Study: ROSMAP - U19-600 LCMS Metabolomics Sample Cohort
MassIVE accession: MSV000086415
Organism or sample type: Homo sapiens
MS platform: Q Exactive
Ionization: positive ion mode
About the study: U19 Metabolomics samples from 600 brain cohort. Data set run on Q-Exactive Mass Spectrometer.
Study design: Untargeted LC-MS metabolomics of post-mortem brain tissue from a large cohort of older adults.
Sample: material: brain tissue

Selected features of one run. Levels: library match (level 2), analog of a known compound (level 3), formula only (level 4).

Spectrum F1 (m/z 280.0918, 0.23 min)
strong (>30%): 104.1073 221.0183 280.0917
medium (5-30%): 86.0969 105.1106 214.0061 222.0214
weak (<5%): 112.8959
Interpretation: C8H20NO6P, seen as [M+Na]+; assigned to Glycero-3-phosphocholine, C[N+](C)(C)CCOP(=O)([O-])OCC(O)CO. Class: Glycerophospholipids.
Assigned peaks: 86.0969 = C5H12N+; 104.1073 = C5H14NO+ choline; 221.0183 = C5H11NaO6P+ (*CCOP(=O)([O-])OCC(O)CO); 280.0917 = C8H20NNaO6P+ precursor
Structure candidates for C8H20NO6P [M+Na]+, most likely first: Glycero-3-phosphocholine, C[N+](C)(C)CCOP(=O)([O-])OCC(O)CO (0.97); something else (0.03)

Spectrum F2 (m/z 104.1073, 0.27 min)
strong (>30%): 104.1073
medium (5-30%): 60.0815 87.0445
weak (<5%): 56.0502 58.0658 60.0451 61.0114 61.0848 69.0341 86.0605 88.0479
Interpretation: C5H14NO, seen as [M]+; assigned to Choline, C[N+](C)(C)CCO. Class: Organonitrogen compounds.
Assigned peaks: 56.0502 = C3H6N+ loss of C2H8O; 58.0658 = C3H8N+ dimethyliminium; 60.0451 = C2H6NO+ loss of C3H8; 60.0815 = C3H10N+ protonated trimethylamine; 104.1073 = C5H14NO+ precursor
Structure candidates for C5H14NO [M]+, most likely first: Choline, C[N+](C)(C)CCO (0.93); something else (0.07)

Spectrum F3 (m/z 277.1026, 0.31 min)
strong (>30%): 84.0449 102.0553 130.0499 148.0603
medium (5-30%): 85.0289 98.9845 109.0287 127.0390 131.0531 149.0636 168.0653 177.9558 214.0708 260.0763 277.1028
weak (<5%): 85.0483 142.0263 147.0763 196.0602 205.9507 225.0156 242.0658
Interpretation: Putatively .gamma.-Glutamyl-L-glutamic Acid (C10H16N2O7, [M+H]+): NC(CCC(=O)NC(CCC(=O)O)C(=O)O)C(=O)O.
Assigned peaks: 84.0449 = C4H6NO+; 85.0289 = C4H5O2+; 102.0553 = C4H8NO2+ (*CCC(N)C(=O)O); 109.0287 = C6H5O2+; 130.0499 = C5H8NO3+ (*C(=O)CCC(N)C(=O)O); 147.0763 = C5H11N2O3+ (*NC(=O)CCC(N)C(=O)O); 148.0603 = C5H10NO4+ (*NC(CCC(=O)O)C(=O)O); 168.0653 = C8H10NO3+; 196.0602 = C9H10NO4+ loss of CH7NO3; 214.0708 = C9H12NO5+ loss of CH5NO2; 242.0658 = C10H12NO6+ loss of H2O + NH3; 260.0763 = C10H14NO7+ loss of NH3; 277.1028 = C10H17N2O7+ precursor

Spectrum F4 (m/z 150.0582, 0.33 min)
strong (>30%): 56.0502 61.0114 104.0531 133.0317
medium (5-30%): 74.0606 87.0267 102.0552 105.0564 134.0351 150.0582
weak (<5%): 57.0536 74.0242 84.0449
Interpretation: Methionine, C5H11NO2S, [M+H]+, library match (level 2). SMILES CSCCC(N)C(=O)O.
Assigned peaks: 56.0502 = C3H6N+ loss of C2H6O2S; 61.0114 = C2H5S+ loss of C3H7NO2; 74.0242 = C2H4NO2+ loss of C3H8S; 74.0606 = C3H8NO+ loss of C2H4OS; 84.0449 = C4H6NO+ loss of CH6OS; 87.0267 = C4H7S+ loss of CH5NO2; 102.0552 = C4H8NO2+ loss of CH4S; 104.0531 = C4H10NS+ loss of CH2O2; 133.0317 = C5H9O2S+ loss of NH3; 150.0582 = C5H12NO2S+ precursor

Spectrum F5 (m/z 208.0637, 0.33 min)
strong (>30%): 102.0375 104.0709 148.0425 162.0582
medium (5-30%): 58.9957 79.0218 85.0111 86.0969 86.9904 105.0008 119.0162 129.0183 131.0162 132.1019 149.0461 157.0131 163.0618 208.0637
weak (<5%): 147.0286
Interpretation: Ion C7H14NO4S+, likely [M+H]+ of C7H13NO4S; structure open. Class: Carboxylic acids and derivatives.
Assigned peaks: 58.9957 = C2H3S+; 79.0218 = C2H7OS+; 85.0111 = C4H5S+; 86.0969 = C5H12N+; 86.9904 = C3H3OS+; 102.0375 = C4H8NS+; 104.0709 = C4H10NO2+; 105.0008 = C3H5O2S+; 119.0162 = C4H7O2S+ loss of C3H7NO2; 129.0183 = C5H5O4+ loss of C2H9NS; 131.0162 = C5H7O2S+ loss of C2H7NO2; 132.1019 = C6H14NO2+ loss of CO2S; 148.0425 = C5H10NO2S+ loss of C2H4O2; 162.0582 = C6H12NO2S+ loss of CH2O2; 208.0637 = C7H14NO4S+ precursor
Structure candidates for C7H13NO4S [M+H]+, most likely first: CC(CC(=O)O)NC(CS)C(=O)O (in silico) (0.18); 3-(2-amino-2-carboxyethyl)sulfanylbutanoic acid, CC(CC(=O)O)SCC(N)C(=O)O (0.07); something else (0.75)
